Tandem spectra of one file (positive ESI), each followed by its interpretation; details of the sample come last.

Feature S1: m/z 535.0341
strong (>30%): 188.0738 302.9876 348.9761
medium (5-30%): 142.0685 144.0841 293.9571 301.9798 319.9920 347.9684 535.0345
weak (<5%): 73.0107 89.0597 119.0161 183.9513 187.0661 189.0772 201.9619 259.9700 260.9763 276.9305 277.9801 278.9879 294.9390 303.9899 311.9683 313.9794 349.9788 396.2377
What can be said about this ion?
No confident match or formula. RT 237 s.

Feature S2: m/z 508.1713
strong (>30%): 299.1017 [C16H15N2O4+] 309.0861 [C17H13N2O4+ loss of C9H13NO4] 327.0969 [C17H15N2O5+ loss of C9H11NO3] 490.1605 [C26H24N3O7+ loss of H2O]
medium (5-30%): 73.0286 [C3H5O2+] 84.0808 [C5H10N+] 87.0440 [C4H7O2+] 89.0597 [C4H9O2+] 133.0858 182.0600 [C12H8NO+] 213.0656 [C12H9N2O2+] 225.0658 [C13H9N2O2+] 227.0815 [C13H11N2O2+] 251.0810 [C15H11N2O2+] 255.0760 [C14H11N2O3+] 263.0808 [C16H11N2O2+] 279.0757 [C16H11N2O3+] 281.0913 [C16H13N2O3+] 291.0756 [C17H11N2O3+] 310.0893 328.1000 359.1061 378.2635 418.1395 [C23H20N3O5+ loss of C3H6O3] 442.1395 [C25H20N3O5+ loss of CH6O3] 444.1559 [C25H22N3O5+ loss of CH2O2 + H2O] 491.1636 508.1713 [precursor]
Identity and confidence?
Likely formula C26H25N3O8 ([M+H]+, ion C26H26N3O8+). RT 234 s.

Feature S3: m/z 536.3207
strong (>30%): 89.0597 133.0860 148.0603 [C5H10NO4+] 149.0599 [C9H9O2+] 335.2363
medium (5-30%): 70.0654 [C4H8N+] 73.0288 [C3H5O2+] 80.0544 81.0700 [C6H9+] 84.0445 [C4H6NO+] 84.0809 [C5H10N+] 86.0965 [C5H12N+] 87.0440 [C4H7O2+] 95.0857 [C7H11+] 102.0549 [C4H8NO2+] 105.0697 [C8H9+] 116.0701 [C5H10NO2+] 121.1010 [C9H13+] 130.0499 [C5H8NO3+] 177.1118 180.1022 [C10H14NO2+] 209.1330 [C16H17+] 227.1428 [C16H19O+] 317.2266 353.2473 [C24H33O2+ loss of C5H13NO6] 500.2971 518.3124 [C29H44NO7+ loss of H2O] 536.3206 [precursor]
Annotation?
Likely formula C29H45NO8 ([M+H]+, ion C29H46NO8+). Likely class: Steroids and steroid derivatives. RT 247 s.

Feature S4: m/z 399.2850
strong (>30%): 240.1955 [C14H26NO2+ loss of C7H13NO3] 286.2006 [C15H28NO4+ loss of C6H11NO]
medium (5-30%): 86.0964 [C5H12N+] 154.1225 [C9H16NO+] 287.2039 399.2850 [precursor]
weak (<5%): 109.1011 166.1225 173.1170 184.1331 222.1851 241.1990 353.2797
What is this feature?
Tentative composition C21H39N2O5+. RT 254 s.

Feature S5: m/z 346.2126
strong (>30%): 70.0654 [C4H8N+] 86.0964 [C5H12N+] 130.0651 [C9H8N+] 174.0913 [C11H12NO+ loss of C8H16N2O2] 191.1178 [C11H15N2O+ loss of C8H13NO2]
medium (5-30%): 60.0448 [C2H6NO+] 72.0811 [C4H10N+] 84.0808 [C5H10N+] 89.0597 110.0712 [C5H8N3+] 116.0704 [C5H10NO2+] 120.0810 [C8H10N+] 128.1069 [C7H14NO+] 129.1022 [C6H13N2O+] 132.0806 [C9H10N+] 156.0808 [C11H10N+ loss of C8H18N2O3]
weak (<5%): 69.0702 [C5H9+] 85.0648 95.0854 124.0757 [C7H10NO+] 126.0547 [C6H8NO2+] 131.0686 133.0856 134.0890 136.0756 [C8H10NO+] 156.1020 [C8H14NO2+ loss of C11H14N2O] 286.0968 328.2029 [C19H26N3O2+ loss of H2O]
Which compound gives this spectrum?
Likely formula C19H27N3O3 ([M+H]+, ion C19H28N3O3+). Likely class: Carboxylic acids and derivatives. RT 217 s.

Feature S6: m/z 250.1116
strong (>30%): 182.0493 [C6H8N5S+ loss of C5H8] 250.1118 [precursor]
medium (5-30%): 69.0701 [C5H9+ loss of C6H7N5S] 194.0493 [C7H8N5S+ loss of C4H8]
weak (<5%): 134.0459 165.0228 183.0525
Annotation?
Composition C11H16N5S+; not identified further. RT 253 s.

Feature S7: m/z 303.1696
strong (>30%): 144.1019 [C7H14NO2+ loss of C10H9NO] 180.1019 [C10H14NO2+ loss of C7H9NO]
medium (5-30%): 70.0654 [C4H8N+] 72.0811 [C4H10N+] 84.0809 [C5H10N+] 86.0965 [C5H12N+] 88.0394 [C3H6NO2+] 98.0965 [C6H12N+] 112.1120 [C7H14N+ loss of C10H9NO3] 116.0706 [C5H10NO2+ loss of C12H13NO] 120.0808 [C8H10N+ loss of C9H13NO3] 124.0757 [C7H10NO+ loss of C10H13NO2] 129.1022 [C6H13N2O+ loss of C11H10O2] 144.0812 [C10H10N+ loss of C7H13NO3] 144.1384 [C8H18NO+ loss of C9H5NO2] 229.1715 257.1284 [C15H17N2O2+ loss of C2H6O]
weak (<5%): 60.0450 105.0697 113.1075 130.0652 132.1016 138.0912 167.1547 181.1059 275.1743 285.1261 303.1698 [precursor]
What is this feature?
Tentative composition C17H23N2O3+. RT 194 s.

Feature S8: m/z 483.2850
strong (>30%): 120.0807 [C8H10N+] 123.0552 [C6H7N2O+] 204.1382 [C13H18NO+] 222.1488 [C13H20NO2+] 483.2844 [precursor]
medium (5-30%): 69.0702 [C5H9+] 81.0700 [C6H9+] 89.0597 166.0860 [C9H12NO2+] 223.1518
weak (<5%): 79.0543 84.0808 86.0965 [C5H12N+] 91.0543 93.0698 95.0854 [C7H11+] 97.0646 105.0701 [C8H9+] 107.0853 119.0853 133.0860 133.1013 145.1006 146.0599 [C9H8NO+] 159.1169 174.0912 [C11H12NO+] 226.1806 339.2664
Annotation?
Composition C28H39N2O5+; not identified further. RT 255 s.

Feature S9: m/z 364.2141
strong (>30%): 69.0701 [C5H9+] 81.0699 [C6H9+] 86.0965 [C5H12N+] 95.0854 [C7H11+] 109.1012 [C8H13+] 122.0268 [C3H8NO2S+] 123.1166 [C9H15+] 133.1011 189.1636 [C14H21+ loss of C3H13NO5S] 207.1744 [C14H23O+ loss of C3H11NO4S]
medium (5-30%): 55.0546 [C4H7+] 67.0545 [C5H7+] 70.0654 [C4H8N+] 71.0494 [C4H7O+] 83.0856 [C6H11+] 93.0700 [C7H9+] 97.1012 [C7H13+] 99.0440 [C5H7O2+] 107.0854 [C8H11+] 119.0857 [C9H11+] 121.1012 [C9H13+] 147.1167 [C11H15+] 148.0756 [C9H10NO+] 151.1114 [C10H15O+] 198.1121 [C10H16NO3+ loss of C7H18O2S] 257.1570 [C14H25O2S+ loss of C3H9NO3] 329.1781 [C17H29O4S+ loss of H2O + NH3] 346.2039 [C17H32NO4S+ loss of H2O]
What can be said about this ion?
Likely formula C17H33NO5S ([M+H]+, ion C17H34NO5S+). Likely class: Carboxylic acids and derivatives. RT 243 s.

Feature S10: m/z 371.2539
strong (>30%): 258.1696 [C13H24NO4+ loss of C6H11NO]
medium (5-30%): 70.0654 [C4H8N+] 84.0808 [C5H10N+] 86.0964 [C5H12N+] 89.0597 133.0858 194.1538 [C12H20NO+ loss of C7H15NO4] 212.1643 [C12H22NO2+ loss of C7H13NO3] 226.1803 [C13H24NO2+ loss of C6H11NO3] 240.1591 [C13H22NO3+ loss of C6H13NO2] 259.1731 272.1852 [C14H26NO4+ loss of C5H9NO] 371.2537 [precursor]
weak (<5%): 69.0702 72.0810 81.0700 98.0964 111.0805 116.0704 [C5H10NO2+] 120.0806 128.1071 130.0860 [C6H12NO2+] 156.1019 177.1128 184.0966 211.1803 212.1313 213.1677
Annotation?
Tentative composition C19H35N2O5+. This ion alone may not settle the call. RT 220 s.

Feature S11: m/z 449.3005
strong (>30%): 204.1382 [C13H18NO+] 222.1488 [C13H20NO2+] 449.3009 [precursor]
medium (5-30%): 69.0701 [C5H9+] 86.0964 [C5H12N+] 130.0862 [C6H12NO2+] 132.1018 [C6H14NO2+] 223.1521
weak (<5%): 70.0654 74.0238 [C2H4NO2+] 81.0699 84.0807 89.0597 97.0645 110.0711 112.0756 120.0808 140.1068 176.1429 182.1539 205.1414 403.2950
What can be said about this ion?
Tentative composition C25H41N2O5+. RT 242 s.

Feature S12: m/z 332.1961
strong (>30%): 130.0651 [C9H8N+] 174.0913 [C11H12NO+ loss of C7H14N2O2] 191.1177 [C11H15N2O+ loss of C7H11NO2]
medium (5-30%): 72.0810 [C4H10N+] 114.0913 [C6H12NO+] 132.0806 [C9H10N+] 156.0808 [C11H10N+ loss of C7H16N2O3]
weak (<5%): 60.0448 70.0654 84.0809 86.0965 116.0704 123.0916 131.0685 136.0755 142.0861 151.0865 175.0948 192.1213 244.1441 [C14H18N3O+ loss of C4H8O2] 286.1538 304.1648 314.1850
Which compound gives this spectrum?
Likely formula C18H25N3O3 ([M+H]+, ion C18H26N3O3+). Likely class: Carboxylic acids and derivatives. RT 193 s.
Possible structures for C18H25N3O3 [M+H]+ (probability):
  CC(=O)NC(C(=O)NC(CO)Cc1c[nH]c2ccccc12)C(C)C (in silico) 19%
  not listed 81%

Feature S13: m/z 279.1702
strong (>30%): 120.0808 [C8H10N+ loss of C7H13NO3]
medium (5-30%): 86.0965 [C5H12N+ loss of C10H11NO3]
weak (<5%): 70.0654 [C4H8N+] 72.0811 [C4H10N+] 84.0809 [C5H10N+ loss of C10H13NO3] 116.0706 121.0841 124.0758 124.0870 129.1019 [C6H13N2O+ loss of C9H10O2] 132.1020 [C6H14NO2+ loss of C9H9NO] 156.0114 204.0438 233.1646 [C14H21N2O+ loss of CH2O2] 261.1959 279.1701 [precursor]
Which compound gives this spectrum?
H-Phe-Leu-OH, C15H22N2O3, [M+H]+, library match (level 2). SMILES CC(C)CC(NC(=O)C(N)Cc1ccccc1)C(=O)O Could also be Phenylalanylisoleucine (CCC(C)C(NC(=O)C(N)Cc1ccccc1)C(=O)O). Belongs to Organic acids and derivatives > Carboxylic acids and derivatives. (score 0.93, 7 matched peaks). RT 206 s.

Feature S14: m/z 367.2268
strong (>30%): 121.1011 [C9H13+] 147.0803 [C10H11O+] 147.1167 [C11H15+] 171.0803 [C12H11O+ loss of C12H20O2] 173.0960 [C12H13O+ loss of C12H18O2] 367.2275 [precursor]
medium (5-30%): 81.0700 [C6H9+] 93.0698 [C7H9+] 95.0855 [C7H11+] 99.0440 [C5H7O2+] 101.0596 [C5H9O2+] 105.0698 [C8H9+] 107.0855 [C8H11+] 119.0854 [C9H11+] 133.1011 143.1066 [C8H15O2+] 159.0803 [C11H11O+] 161.0960 [C11H13O+] 163.1117 [C11H15O+] 181.1221 [C11H17O2+ loss of C13H14O] 185.0958 [C13H13O+ loss of C11H18O2] 187.1116 [C13H15O+ loss of C11H16O2] 189.1272 [C13H17O+ loss of C11H14O2] 207.1377 [C13H19O2+ loss of C11H12O] 211.1115 [C15H15O+ loss of C9H16O2] 225.1273 [C16H17O+ loss of C8H14O2] 331.2044 [C24H27O+ loss of 2 H2O] 349.2166 [C24H29O2+ loss of H2O]
Best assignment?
Composition C24H31O3+; not identified further. Likely class: Steroids and steroid derivatives. RT 257 s.

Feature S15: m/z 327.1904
strong (>30%): 116.0706 [C5H10NO2+]
medium (5-30%): 70.0654 [C4H8N+] 72.0810 [C4H10N+] 86.0964 [C5H12N+] 89.0597 [C4H9O2+] 133.0858 184.1331 [C10H18NO2+ loss of C6H9NO3]
weak (<5%): 57.0703 85.0648 117.0742 177.1121
Which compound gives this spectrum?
Likely formula C16H26N2O5 ([M+H]+, ion C16H27N2O5+). Likely class: Carboxylic acids and derivatives. RT 252 s.

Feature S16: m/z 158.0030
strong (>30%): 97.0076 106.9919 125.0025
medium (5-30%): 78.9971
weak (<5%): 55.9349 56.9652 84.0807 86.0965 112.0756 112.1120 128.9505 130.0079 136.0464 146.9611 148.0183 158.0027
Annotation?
Unknown. RT 192 s.

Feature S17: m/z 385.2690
strong (>30%): 226.1800 [C13H24NO2+ loss of C7H13NO3] 272.1850 [C14H26NO4+ loss of C6H11NO]
medium (5-30%): 86.0964 [C5H12N+] 208.1693 [C13H22NO+ loss of C7H15NO4] 273.1883 385.2671 [precursor]
weak (<5%): 95.0853 97.1011 123.0801 125.0959 128.1068 130.0860 140.1068 152.1068 170.1174 198.1123 199.1327 227.1834 254.1745 339.2636
Identity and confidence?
Tentative composition C20H37N2O5+. RT 237 s.

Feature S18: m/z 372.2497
strong (>30%): 72.0811 [C4H10N+] 86.0965 [C5H12N+] 114.0914 [C6H12NO+] 128.1070 [C7H14NO+] 227.1756 [C12H23N2O2+ loss of C6H11NO3]
medium (5-30%): 70.0654 [C4H8N+] 84.0809 [C5H10N+] 89.0598 116.0706 [C5H10NO2+] 120.0809 [C8H10N+] 129.1022 [C6H13N2O+] 133.0860 181.1699 [C11H21N2+ loss of C7H13NO5] 199.1805 [C11H23N2O+ loss of C7H11NO4] 209.1650 [C12H21N2O+ loss of C6H13NO4] 228.1788 231.1703 [C11H23N2O3+ loss of C7H11NO2] 248.1517 255.1703 [C13H23N2O3+ loss of C5H11NO2]
weak (<5%): 73.0286 87.0998 98.0966 110.0714 115.0948 177.1134 200.1395 [C9H18N3O2+ loss of C9H16O3] 237.1608 273.1805
What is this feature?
Likely formula C18H33N3O5 ([M+H]+, ion C18H34N3O5+). RT 198 s.

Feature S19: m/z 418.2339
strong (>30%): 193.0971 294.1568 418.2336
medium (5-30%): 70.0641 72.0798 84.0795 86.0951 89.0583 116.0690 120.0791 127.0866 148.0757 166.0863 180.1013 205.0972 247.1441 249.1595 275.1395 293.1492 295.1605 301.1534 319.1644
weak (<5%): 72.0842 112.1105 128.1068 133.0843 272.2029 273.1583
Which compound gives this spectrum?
Unknown. RT 209 s.

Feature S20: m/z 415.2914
strong (>30%): 86.0965 [C5H12N+] 89.0597 126.0913 [C7H12NO+] 171.1128 [C8H15N2O2+]
medium (5-30%): 70.0654 [C4H8N+] 72.0810 [C4H10N+] 84.0809 [C5H10N+] 85.0284 [C4H5O2+] 87.0440 [C4H7O2+] 112.1120 [C7H14N+] 116.0706 [C5H10NO2+] 125.1073 [C7H13N2+] 129.1022 [C6H13N2O+] 132.1017 [C6H14NO2+] 133.0859 143.1179 [C7H15N2O+] 159.0918 [C10H11N2+] 170.0599 [C11H8NO+] 177.1124 199.1804 [C11H23N2O+] 229.1545 [C11H21N2O3+ loss of C9H18N2O2] 239.1753 [C13H23N2O2+ loss of C7H16N2O3] 245.1857 [C12H25N2O3+ loss of C8H14N2O2] 257.1859 [C13H25N2O3+ loss of C7H14N2O2] 271.2012 [C14H27N2O3+ loss of C6H12N2O2] 284.1964 [C14H26N3O3+ loss of C6H13NO2] 415.2944 [precursor]
weak (<5%): 120.0810 [C8H10N+]
Annotation?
Tentative composition C20H39N4O5+. RT 207 s.

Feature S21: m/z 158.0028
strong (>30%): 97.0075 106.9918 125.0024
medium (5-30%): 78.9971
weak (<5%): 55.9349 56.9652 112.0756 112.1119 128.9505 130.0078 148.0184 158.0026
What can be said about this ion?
Not annotated. RT 223 s.

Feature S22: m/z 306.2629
strong (>30%): 200.2007 [C12H26NO+ loss of C4H10O3] 244.2268 [C14H30NO2+ loss of C2H6O2] 306.2629 [precursor]
medium (5-30%): 70.0654 [C4H8N+] 86.0964 [C5H12N+] 88.0757 [C4H10NO+]
weak (<5%): 57.0702 67.0548 69.0701 [C5H9+] 71.0860 72.0810 [C4H10N+] 81.0701 84.0808 [C5H10N+] 93.0700 102.0913 [C5H12NO+] 109.1013 110.0712 116.0705 [C5H10NO2+ loss of C11H26O2] 120.0807 [C8H10N+ loss of C8H26O4] 124.0757 129.1024 132.1018 [C6H14NO2+ loss of C10H22O2] 145.1014 [C11H13+ loss of C5H23NO4] 146.1174 [C7H16NO2+ loss of C9H20O2] 156.1749 201.2041 245.2305 288.2527 [C16H34NO3+ loss of H2O]
Which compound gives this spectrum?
Composition C16H36NO4+; not identified further. RT 224 s.

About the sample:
Source: Homo sapiens
MS platform: Q Exactive
Study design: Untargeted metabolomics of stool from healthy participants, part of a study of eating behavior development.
This injection: clinical group: healthy; method: C18 RP-UHPLC, Q Exactive, positive mode; extract: ethanol-water (9:1); material: stool
Project: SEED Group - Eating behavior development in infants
